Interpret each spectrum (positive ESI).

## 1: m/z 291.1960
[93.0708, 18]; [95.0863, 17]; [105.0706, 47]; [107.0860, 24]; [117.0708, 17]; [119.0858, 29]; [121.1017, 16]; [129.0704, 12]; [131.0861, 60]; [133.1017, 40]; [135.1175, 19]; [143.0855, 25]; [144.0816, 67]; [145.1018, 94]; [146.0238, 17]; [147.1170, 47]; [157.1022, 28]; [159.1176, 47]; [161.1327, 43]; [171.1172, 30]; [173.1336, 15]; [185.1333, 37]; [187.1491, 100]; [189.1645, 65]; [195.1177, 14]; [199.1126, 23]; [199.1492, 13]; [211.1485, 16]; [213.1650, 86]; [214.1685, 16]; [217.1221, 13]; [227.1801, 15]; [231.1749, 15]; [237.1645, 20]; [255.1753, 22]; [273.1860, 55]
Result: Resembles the [M+H]+ spectrum of 4-hydroxy-6-[2-(2-methyl-1,2,4a,5,6,7,8,8a-octahydronaphthalen-1-yl)ethyl]oxan-2-one (CC1C=CC2CCCCC2C1CCC1CC(O)CC(=O)O1, m/z 293.2111); the precursor differs by -H2. (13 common, 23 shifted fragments) Likely C18H26O3, observed as [M+H]+. Probably two fewer hydrogens (one more ring or double bond); the site is not known. The formula is firmer than the structure. It comes off at 3.7 min.
Annotated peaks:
  273.1860: C18H25O2+ (loss of H2O)
  255.1753: C18H23O+ (loss of 2 H2O)
  237.1645: C18H21+ (loss of 3 H2O)
  231.1749: C16H23O+ (loss of C2H4O2)
  213.1650: C16H21+ (loss of C2H6O3)
  211.1485: C16H19+ (loss of C2H8O3)
  189.1645: C14H21+
  187.1491: C14H19+
  185.1333: C14H17+
  173.1336: C13H17+
  171.1172: C13H15+
  161.1327: C12H17+
  159.1176: C12H15+
  157.1022: C12H13+
  147.1170: C11H15+
  145.1018: C11H13+
  143.0855: C11H11+
  135.1175: C10H15+
  133.1017: C10H13+
  131.0861: C10H11+
  129.0704: C10H9+
  121.1017: C9H13+
  119.0858: C9H11+
  117.0708: C9H9+
  107.0860: C8H11+
  105.0706: C8H9+
  95.0863: C7H11+
  93.0708: C7H9+

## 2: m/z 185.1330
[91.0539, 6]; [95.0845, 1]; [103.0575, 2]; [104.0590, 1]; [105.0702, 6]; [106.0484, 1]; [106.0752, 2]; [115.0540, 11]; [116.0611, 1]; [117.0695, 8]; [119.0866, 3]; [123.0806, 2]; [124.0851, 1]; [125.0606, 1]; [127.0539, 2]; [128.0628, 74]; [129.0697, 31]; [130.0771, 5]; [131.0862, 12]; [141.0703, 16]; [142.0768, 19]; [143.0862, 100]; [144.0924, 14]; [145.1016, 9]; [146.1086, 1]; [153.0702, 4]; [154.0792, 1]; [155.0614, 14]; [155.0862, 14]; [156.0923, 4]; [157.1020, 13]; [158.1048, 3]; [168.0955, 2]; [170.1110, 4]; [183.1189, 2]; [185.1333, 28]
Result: Composition C14H17+; not identified further. Confidence 1.00. It comes off at 3.8 min.
Annotated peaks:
  185.1333: C14H17+ precursor
  157.1020: C12H13+ (loss of C2H4)
  155.0862: C12H11+ (loss of C2H6)
  145.1016: C11H13+ (loss of C3H4)
  143.0862: C11H11+ (loss of C3H6)
  141.0703: C11H9+ (loss of C3H8)
  131.0862: C10H11+ (loss of C4H6)
  129.0697: C10H9+ (loss of C4H8)
  128.0628: C10H8+•
  117.0695: C9H9+ (loss of C5H8)
  115.0540: C9H7+ (loss of C5H10)
  105.0702: C8H9+ (loss of C6H8)
  91.0539: C7H7+ (loss of C7H10)

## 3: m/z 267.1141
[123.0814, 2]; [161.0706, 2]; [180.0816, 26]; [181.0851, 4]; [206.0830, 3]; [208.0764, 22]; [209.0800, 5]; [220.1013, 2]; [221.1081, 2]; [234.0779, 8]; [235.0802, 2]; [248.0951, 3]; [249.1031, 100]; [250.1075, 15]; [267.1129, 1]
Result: Ion C16H15N2O2+, likely [M+H]+ of C16H14N2O2; structure open. Confidence 0.99. It comes off at 3.8 min.
Annotated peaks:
  267.1129: C16H15N2O2+ precursor
  249.1031: C16H13N2O+ (loss of H2O)
  208.0764: C14H10NO+ (loss of C2H5NO)
  180.0816: C13H10N+ (loss of C3H5NO2)

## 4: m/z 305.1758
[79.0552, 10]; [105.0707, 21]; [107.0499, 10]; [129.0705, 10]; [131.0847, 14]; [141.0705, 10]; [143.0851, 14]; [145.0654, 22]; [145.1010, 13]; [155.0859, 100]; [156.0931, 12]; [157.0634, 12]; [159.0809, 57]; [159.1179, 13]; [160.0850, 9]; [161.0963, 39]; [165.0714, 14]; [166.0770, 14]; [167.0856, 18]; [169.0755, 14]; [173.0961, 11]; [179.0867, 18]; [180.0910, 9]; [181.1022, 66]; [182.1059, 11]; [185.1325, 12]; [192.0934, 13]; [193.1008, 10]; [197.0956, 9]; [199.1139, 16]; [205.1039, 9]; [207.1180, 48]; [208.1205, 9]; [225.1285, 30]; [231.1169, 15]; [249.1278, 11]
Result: Composition C18H25O4+; not identified further. Confidence 0.97. It comes off at 3.9 min.
Annotated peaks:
  225.1285: C16H17O+ (loss of C2H8O3)
  207.1180: C16H15+ (loss of C2H10O4)
  192.0934: C15H12+•
  185.1325: C14H17+
  173.0961: C12H13O+
  167.0856: C13H11+
  165.0714: C13H9+
  161.0963: C11H13O+
  159.1179: C12H15+
  159.0809: C11H11O+
  155.0859: C12H11+
  145.1010: C11H13+
  145.0654: C10H9O+
  141.0705: C11H9+
  129.0705: C10H9+
  107.0499: C7H7O+
  105.0707: C8H9+
  79.0552: C6H7+

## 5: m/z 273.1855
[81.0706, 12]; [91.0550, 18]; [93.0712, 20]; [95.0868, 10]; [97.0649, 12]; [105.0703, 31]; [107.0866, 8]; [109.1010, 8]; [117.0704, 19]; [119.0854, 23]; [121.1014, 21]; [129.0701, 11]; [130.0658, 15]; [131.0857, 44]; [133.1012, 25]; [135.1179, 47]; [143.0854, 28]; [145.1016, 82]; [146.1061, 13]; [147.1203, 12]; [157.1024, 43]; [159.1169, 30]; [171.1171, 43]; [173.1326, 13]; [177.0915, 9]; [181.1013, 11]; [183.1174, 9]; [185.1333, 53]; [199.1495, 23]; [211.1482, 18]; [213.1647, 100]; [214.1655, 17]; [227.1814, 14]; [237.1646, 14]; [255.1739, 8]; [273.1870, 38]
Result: Composition C18H25O2+; not identified further. Confidence 1.00. It comes off at 3.9 min.
Annotated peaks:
  273.1870: C18H25O2+ precursor
  237.1646: C18H21+ (loss of 2 H2O)
  227.1814: C17H23+ (loss of CH2O2)
  213.1647: C16H21+ (loss of C2H4O2)
  211.1482: C16H19+ (loss of C2H6O2)
  199.1495: C15H19+ (loss of C3H6O2)
  185.1333: C14H17+ (loss of C4H8O2)
  183.1174: C14H15+ (loss of C4H10O2)
  177.0915: C11H13O2+ (loss of C7H12)
  173.1326: C13H17+
  171.1171: C13H15+
  159.1169: C12H15+
  157.1024: C12H13+
  145.1016: C11H13+
  143.0854: C11H11+
  135.1179: C10H15+
  133.1012: C10H13+
  131.0857: C10H11+
  129.0701: C10H9+
  121.1014: C9H13+
  119.0854: C9H11+
  117.0704: C9H9+
  109.1010: C8H13+
  107.0866: C8H11+
  105.0703: C8H9+
  97.0649: C6H9O+
  95.0868: C7H11+
  93.0712: C7H9+
  91.0550: C7H7+
  81.0706: C6H9+

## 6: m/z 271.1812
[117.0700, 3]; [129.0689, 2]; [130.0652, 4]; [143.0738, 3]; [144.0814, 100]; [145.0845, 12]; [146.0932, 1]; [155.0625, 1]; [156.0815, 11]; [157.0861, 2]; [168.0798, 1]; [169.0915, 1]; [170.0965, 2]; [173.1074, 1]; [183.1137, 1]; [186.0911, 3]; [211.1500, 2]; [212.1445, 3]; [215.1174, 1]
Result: Ion C17H23N2O+, likely [M+H]+ of C17H22N2O; structure open. Confidence 0.95. It comes off at 4.0 min.
Annotated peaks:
  156.0815: C11H10N+
  144.0814: C10H10N+
Possible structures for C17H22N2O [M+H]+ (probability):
  0.17 N-[2-[2-(3-methylbut-2-enyl)-1H-indol-3-yl]ethyl]acetamide, CC(=O)NCCc1c(CC=C(C)C)[nH]c2ccccc12
  0.05 Brocaeloid C, C=CC(C)(C)c1[nH]c2ccccc2c1CCNC(C)=O
  0.78 other

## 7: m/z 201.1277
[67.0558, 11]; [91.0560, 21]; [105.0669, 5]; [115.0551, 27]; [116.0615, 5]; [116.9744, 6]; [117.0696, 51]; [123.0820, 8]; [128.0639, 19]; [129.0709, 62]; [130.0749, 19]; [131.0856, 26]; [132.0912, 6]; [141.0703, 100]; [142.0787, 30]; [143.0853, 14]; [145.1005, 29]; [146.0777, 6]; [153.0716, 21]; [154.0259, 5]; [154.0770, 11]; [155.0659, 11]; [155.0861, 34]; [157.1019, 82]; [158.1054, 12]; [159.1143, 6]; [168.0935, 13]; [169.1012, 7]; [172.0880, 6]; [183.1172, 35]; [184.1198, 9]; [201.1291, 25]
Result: Composition C14H17O+; not identified further. Confidence 0.99. It comes off at 4.2 min.
Annotated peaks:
  201.1291: C14H17O+ precursor
  183.1172: C14H15+ (loss of H2O)
  169.1012: C13H13+ (loss of CH4O)
  168.0935: C13H12+•
  157.1019: C12H13+ (loss of C2H4O)
  155.0861: C12H11+ (loss of C2H6O)
  143.0853: C11H11+ (loss of C3H6O)
  142.0787: C11H10+•
  141.0703: C11H9+ (loss of C3H8O)
  131.0856: C10H11+ (loss of C4H6O)
  129.0709: C10H9+ (loss of C4H8O)
  123.0820: C8H11O+ (loss of C6H6)
  117.0696: C9H9+ (loss of C5H8O)
  115.0551: C9H7+ (loss of C5H10O)

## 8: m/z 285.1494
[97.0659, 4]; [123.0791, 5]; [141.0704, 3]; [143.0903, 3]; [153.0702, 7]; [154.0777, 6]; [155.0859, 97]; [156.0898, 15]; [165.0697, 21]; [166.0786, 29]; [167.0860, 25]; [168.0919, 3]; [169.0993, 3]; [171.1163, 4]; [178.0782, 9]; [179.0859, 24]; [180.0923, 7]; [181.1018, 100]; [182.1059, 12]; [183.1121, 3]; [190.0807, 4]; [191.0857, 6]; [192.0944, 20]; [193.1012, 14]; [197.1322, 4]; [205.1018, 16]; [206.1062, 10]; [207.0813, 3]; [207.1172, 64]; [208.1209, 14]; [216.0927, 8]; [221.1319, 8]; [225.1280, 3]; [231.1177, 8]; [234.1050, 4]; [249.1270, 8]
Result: Composition C18H21O3+; not identified further. Likely class: Naphthalenes. Confidence 1.00. It comes off at 4.2 min.
Annotated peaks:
  231.1177: C18H15+ (loss of 3 H2O)
  207.1172: C16H15+ (loss of C2H6O3)
  205.1018: C16H13+ (loss of C2H8O3)
  193.1012: C15H13+ (loss of C3H8O3)
  192.0944: C15H12+•
  191.0857: C15H11+ (loss of C3H10O3)
  181.1018: C14H13+
  179.0859: C14H11+
  167.0860: C13H11+
  166.0786: C13H10+•
  165.0697: C13H9+
  155.0859: C12H11+
  153.0702: C12H9+

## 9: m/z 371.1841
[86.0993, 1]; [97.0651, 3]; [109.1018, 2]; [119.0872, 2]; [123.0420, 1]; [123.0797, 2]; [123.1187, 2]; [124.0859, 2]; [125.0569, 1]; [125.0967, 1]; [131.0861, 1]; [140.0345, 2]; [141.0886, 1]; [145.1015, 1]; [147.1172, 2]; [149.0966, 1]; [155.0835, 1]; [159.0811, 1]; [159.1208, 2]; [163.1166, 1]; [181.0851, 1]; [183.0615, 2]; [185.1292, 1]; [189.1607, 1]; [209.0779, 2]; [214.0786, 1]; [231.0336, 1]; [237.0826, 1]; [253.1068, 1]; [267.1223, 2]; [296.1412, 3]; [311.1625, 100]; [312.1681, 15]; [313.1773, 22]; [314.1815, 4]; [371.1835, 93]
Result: Composition C20H28NaO5+; not identified further. Confidence 0.93. It comes off at 4.2 min.
Annotated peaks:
  371.1835: C20H28NaO5+ precursor
  311.1625: C18H24NaO3+ (loss of C2H4O2)

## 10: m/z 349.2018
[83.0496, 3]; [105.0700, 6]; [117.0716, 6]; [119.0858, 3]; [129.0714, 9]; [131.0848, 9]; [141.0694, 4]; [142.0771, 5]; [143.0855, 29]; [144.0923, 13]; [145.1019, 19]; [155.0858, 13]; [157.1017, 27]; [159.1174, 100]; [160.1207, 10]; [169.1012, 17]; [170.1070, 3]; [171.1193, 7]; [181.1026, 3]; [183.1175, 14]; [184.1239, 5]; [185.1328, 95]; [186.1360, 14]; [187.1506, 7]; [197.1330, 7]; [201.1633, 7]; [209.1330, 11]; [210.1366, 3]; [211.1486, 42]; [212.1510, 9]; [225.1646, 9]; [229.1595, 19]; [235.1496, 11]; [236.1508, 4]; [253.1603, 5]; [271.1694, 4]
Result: Ion C20H29O5+, likely [M+H]+ of C20H28O5; structure open. Confidence 0.95. It comes off at 4.3 min.
Annotated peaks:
  253.1603: C18H21O+ (loss of C2H8O4)
  235.1496: C18H19+
  229.1595: C16H21O+
  225.1646: C17H21+
  211.1486: C16H19+
  197.1330: C15H17+
  185.1328: C14H17+
  183.1175: C14H15+
  169.1012: C13H13+
  159.1174: C12H15+
  157.1017: C12H13+
  155.0858: C12H11+
  145.1019: C11H13+
  143.0855: C11H11+
  129.0714: C10H9+
  105.0700: C8H9+

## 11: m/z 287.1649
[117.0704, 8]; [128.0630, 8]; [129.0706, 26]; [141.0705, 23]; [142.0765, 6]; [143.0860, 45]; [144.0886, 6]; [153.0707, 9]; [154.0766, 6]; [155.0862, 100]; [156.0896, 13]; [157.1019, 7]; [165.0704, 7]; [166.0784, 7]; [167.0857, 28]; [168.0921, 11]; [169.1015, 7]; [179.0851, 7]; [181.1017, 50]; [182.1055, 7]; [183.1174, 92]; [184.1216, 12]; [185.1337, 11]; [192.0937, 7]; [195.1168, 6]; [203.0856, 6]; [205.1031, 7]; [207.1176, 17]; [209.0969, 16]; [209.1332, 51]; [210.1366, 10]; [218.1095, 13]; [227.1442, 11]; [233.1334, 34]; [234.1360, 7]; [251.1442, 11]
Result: Composition C18H23O3+; not identified further. Confidence 0.99. It comes off at 4.3 min.
Annotated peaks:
  251.1442: C18H19O+ (loss of 2 H2O)
  233.1334: C18H17+ (loss of 3 H2O)
  227.1442: C16H19O+ (loss of C2H4O2)
  218.1095: C17H14+•
  209.1332: C16H17+ (loss of C2H6O3)
  209.0969: C15H13O+ (loss of C3H10O2)
  207.1176: C16H15+ (loss of C2H8O3)
  205.1031: C16H13+ (loss of C2H10O3)
  203.0856: C16H11+ (loss of C2H12O3)
  185.1337: C14H17+
  183.1174: C14H15+
  181.1017: C14H13+
  169.1015: C13H13+
  167.0857: C13H11+
  157.1019: C12H13+
  155.0862: C12H11+
  153.0707: C12H9+
  143.0860: C11H11+
  141.0705: C11H9+
  129.0706: C10H9+
  117.0704: C9H9+

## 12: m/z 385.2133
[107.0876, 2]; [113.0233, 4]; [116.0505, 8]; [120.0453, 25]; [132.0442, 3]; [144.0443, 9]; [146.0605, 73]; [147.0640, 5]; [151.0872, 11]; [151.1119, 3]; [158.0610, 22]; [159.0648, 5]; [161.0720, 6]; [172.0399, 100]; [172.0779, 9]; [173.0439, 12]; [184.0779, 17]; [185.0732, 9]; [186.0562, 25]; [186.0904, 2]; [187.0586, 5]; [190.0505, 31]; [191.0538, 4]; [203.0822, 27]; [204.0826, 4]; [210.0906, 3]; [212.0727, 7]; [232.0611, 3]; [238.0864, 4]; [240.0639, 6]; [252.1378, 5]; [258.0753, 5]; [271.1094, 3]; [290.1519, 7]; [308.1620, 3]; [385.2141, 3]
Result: Composition C22H29N2O4+; not identified further. Confidence 1.00. It comes off at 4.3 min.
Annotated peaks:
  385.2141: C22H29N2O4+ precursor
  238.0864: C15H12NO2+
  203.0822: C11H11N2O2+
  190.0505: C10H8NO3+
  186.0562: C11H8NO2+
  172.0399: C10H6NO2+
  161.0720: C9H9N2O+
  158.0610: C10H8NO+
  151.0872: C8H11N2O+
  146.0605: C9H8NO+
  144.0443: C9H6NO+
  120.0453: C7H6NO+
  116.0505: C8H6N+

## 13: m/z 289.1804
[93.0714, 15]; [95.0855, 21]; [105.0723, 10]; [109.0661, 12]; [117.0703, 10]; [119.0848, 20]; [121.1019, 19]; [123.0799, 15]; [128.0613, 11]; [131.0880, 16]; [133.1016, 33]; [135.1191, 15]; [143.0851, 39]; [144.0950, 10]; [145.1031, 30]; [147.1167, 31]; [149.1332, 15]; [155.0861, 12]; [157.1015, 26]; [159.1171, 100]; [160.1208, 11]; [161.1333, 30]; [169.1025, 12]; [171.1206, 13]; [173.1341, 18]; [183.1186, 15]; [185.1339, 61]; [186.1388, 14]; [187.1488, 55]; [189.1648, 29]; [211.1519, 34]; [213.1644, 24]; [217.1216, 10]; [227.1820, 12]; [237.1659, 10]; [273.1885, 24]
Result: Composition C18H25O3+; not identified further. Confidence 0.99. It comes off at 4.5 min.
Annotated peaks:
  213.1644: C16H21+ (loss of C2H4O3)
  189.1648: C14H21+
  187.1488: C14H19+
  185.1339: C14H17+
  183.1186: C14H15+
  173.1341: C13H17+
  169.1025: C13H13+
  161.1333: C12H17+
  159.1171: C12H15+
  157.1015: C12H13+
  155.0861: C12H11+
  149.1332: C11H17+
  147.1167: C11H15+
  144.0950: C11H12+•
  133.1016: C10H13+
  121.1019: C9H13+
  117.0703: C9H9+
  109.0661: C7H9O+
  95.0855: C7H11+
Possible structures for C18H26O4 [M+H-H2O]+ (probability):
  0.10 Compactin diol lactone, CC1C=CC2=CCCC(O)C2C1CCC1CC(O)CC(=O)O1
  0.07 CC1C=C2C=CCC(CCC3CC(O)CC(=O)O3)C2C(O)C1
  0.83 other

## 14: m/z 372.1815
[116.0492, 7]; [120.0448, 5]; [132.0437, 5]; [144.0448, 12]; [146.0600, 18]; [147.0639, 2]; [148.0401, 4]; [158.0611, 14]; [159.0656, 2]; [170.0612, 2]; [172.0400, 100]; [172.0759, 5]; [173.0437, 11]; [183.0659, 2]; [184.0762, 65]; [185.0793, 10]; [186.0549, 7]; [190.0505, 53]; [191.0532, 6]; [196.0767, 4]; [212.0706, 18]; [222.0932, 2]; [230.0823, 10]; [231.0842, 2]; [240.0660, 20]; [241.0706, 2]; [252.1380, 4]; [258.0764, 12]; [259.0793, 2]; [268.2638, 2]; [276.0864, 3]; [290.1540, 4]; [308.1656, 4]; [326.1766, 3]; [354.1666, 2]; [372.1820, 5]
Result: Best formula C21H25NO5 as [M+H]+; not identified further. It comes off at 4.5 min.
Annotated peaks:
  372.1820: C21H26NO5+ precursor
  308.1656: C20H22NO2+ (loss of CH2O2 + H2O)
  258.0764: C14H12NO4+
  240.0660: C14H10NO3+
  230.0823: C13H12NO3+
  190.0505: C10H8NO3+
  186.0549: C11H8NO2+
  184.0762: C12H10NO+
  172.0759: C11H10NO+
  172.0400: C10H6NO2+
  158.0611: C10H8NO+
  146.0600: C9H8NO+
  144.0448: C9H6NO+
  120.0448: C7H6NO+
  116.0492: C8H6N+

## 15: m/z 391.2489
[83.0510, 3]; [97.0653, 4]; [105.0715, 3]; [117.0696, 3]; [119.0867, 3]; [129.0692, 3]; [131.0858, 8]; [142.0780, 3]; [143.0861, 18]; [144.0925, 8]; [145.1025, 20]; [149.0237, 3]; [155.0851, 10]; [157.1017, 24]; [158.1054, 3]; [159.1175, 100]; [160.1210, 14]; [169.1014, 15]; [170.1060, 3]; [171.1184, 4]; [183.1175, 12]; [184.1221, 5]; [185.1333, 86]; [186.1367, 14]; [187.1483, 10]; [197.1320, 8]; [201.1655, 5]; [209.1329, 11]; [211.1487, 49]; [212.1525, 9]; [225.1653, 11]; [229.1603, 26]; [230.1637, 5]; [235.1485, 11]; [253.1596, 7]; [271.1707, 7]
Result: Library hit: Mevastatin; C23H34O5; [M+H]+; CCC(C)C(=O)OC1CCC=C2C=CC(C)C(CCC3CC(O)CC(=O)O3)C21. It comes off at 4.6 min.
Annotated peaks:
  271.1707: C18H23O2+
  229.1603: C16H21O+
  225.1653: C17H21+
  211.1487: C16H19+
  209.1329: C16H17+
  201.1655: C15H21+
  187.1483: C14H19+
  185.1333: C14H17+
  183.1175: C14H15+
  171.1184: C13H15+
  169.1014: C13H13+
  159.1175: C12H15+
  157.1017: C12H13+
  145.1025: C11H13+
  143.0861: C11H11+
  131.0858: C10H11+
  119.0867: C9H11+
  117.0696: C9H9+

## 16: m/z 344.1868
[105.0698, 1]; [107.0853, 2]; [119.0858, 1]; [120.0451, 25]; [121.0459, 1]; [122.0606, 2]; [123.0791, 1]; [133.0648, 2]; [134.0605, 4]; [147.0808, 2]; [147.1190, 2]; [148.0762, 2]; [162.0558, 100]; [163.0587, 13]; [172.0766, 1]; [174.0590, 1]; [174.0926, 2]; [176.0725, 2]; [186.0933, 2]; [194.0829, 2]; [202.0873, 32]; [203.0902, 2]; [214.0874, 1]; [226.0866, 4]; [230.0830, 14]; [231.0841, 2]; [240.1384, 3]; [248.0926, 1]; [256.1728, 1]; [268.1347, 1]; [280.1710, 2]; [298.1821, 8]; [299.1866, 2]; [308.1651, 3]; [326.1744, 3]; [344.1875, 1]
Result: Composition C20H26NO4+; not identified further. Confidence 1.00. It comes off at 4.6 min.
Annotated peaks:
  344.1875: C20H26NO4+ precursor
  298.1821: C19H24NO2+ (loss of CH2O2)
  230.0830: C13H12NO3+
  202.0873: C12H12NO2+
  162.0558: C9H8NO2+
  120.0451: C7H6NO+

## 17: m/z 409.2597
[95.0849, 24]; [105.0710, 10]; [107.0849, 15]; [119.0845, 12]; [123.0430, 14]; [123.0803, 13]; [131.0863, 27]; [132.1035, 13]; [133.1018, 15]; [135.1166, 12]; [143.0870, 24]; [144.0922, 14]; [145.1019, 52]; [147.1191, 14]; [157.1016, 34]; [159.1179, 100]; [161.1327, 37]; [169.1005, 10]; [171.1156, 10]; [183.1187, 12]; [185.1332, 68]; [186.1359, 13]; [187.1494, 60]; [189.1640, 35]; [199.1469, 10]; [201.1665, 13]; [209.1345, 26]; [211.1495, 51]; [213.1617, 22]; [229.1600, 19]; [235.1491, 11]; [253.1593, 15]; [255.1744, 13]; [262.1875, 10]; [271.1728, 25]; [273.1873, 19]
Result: Ion C23H37O6+, likely [M+H]+ of C23H36O6; structure open. Likely class: Hydroxy acids and derivatives. Confidence 0.94. It comes off at 4.6 min.
Annotated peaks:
  229.1600: C16H21O+
  211.1495: C16H19+
  189.1640: C14H21+
  187.1494: C14H19+
  185.1332: C14H17+
  161.1327: C12H17+
  159.1179: C12H15+
  157.1016: C12H13+
  145.1019: C11H13+
  143.0870: C11H11+
  135.1166: C10H15+
  133.1018: C10H13+
  131.0863: C10H11+
  123.0803: C8H11O+
  105.0710: C8H9+
Possible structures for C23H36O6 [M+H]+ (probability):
  0.26 Mevinic acid, CCC(C)C(=O)OC1CCC=C2C=CC(C)C(CCC(O)CC(O)CC(=O)O)C21
  0.06 CCC(C)C(=O)OC1CC(C)C=C2C=CCC(CCC(O)CC(O)CC(=O)O)C21
  0.04 CCC(C)OC(=O)C1CCC=C2C=CC(C)C(CCC(O)CC(O)CC(=O)O)C21
  0.64 other

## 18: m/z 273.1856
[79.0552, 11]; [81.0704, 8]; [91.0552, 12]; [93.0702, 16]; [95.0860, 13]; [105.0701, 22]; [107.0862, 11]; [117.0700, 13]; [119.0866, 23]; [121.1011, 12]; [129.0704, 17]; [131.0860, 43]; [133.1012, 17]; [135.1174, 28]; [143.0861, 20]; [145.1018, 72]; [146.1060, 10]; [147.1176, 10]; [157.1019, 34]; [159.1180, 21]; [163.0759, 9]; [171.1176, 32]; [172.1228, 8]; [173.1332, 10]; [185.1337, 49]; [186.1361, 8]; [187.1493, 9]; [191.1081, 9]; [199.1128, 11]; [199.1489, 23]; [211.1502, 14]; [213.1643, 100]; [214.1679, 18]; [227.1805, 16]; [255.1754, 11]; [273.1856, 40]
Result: Composition C18H25O2+; not identified further. Confidence 1.00. May be an in-source fragment of scan 17. It comes off at 4.6 min.
Annotated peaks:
  273.1856: C18H25O2+ precursor
  255.1754: C18H23O+ (loss of H2O)
  227.1805: C17H23+ (loss of CH2O2)
  213.1643: C16H21+ (loss of C2H4O2)
  199.1489: C15H19+ (loss of C3H6O2)
  199.1128: C14H15O+ (loss of C4H10O)
  191.1081: C12H15O2+ (loss of C6H10)
  187.1493: C14H19+ (loss of C4H6O2)
  185.1337: C14H17+ (loss of C4H8O2)
  173.1332: C13H17+
  171.1176: C13H15+
  163.0759: C10H11O2+
  159.1180: C12H15+
  157.1019: C12H13+
  147.1176: C11H15+
  145.1018: C11H13+
  143.0861: C11H11+
  135.1174: C10H15+
  133.1012: C10H13+
  131.0860: C10H11+
  129.0704: C10H9+
  121.1011: C9H13+
  119.0866: C9H11+
  117.0700: C9H9+
  107.0862: C8H11+
  105.0701: C8H9+
  95.0860: C7H11+
  93.0702: C7H9+
  91.0552: C7H7+
  81.0704: C6H9+
  79.0552: C6H7+

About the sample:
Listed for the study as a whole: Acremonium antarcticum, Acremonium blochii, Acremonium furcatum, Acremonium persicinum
Mass spectrometer: impact HD
Preparation in this study: Fungi grown on Cheerios-based medium, extracted, analysed by LC-MS/MS on a Bruker impact HD QTOF.
Run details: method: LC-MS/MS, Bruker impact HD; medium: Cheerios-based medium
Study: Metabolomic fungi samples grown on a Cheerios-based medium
Tags: Metabolomic, fungi, Microbes, Cheerios
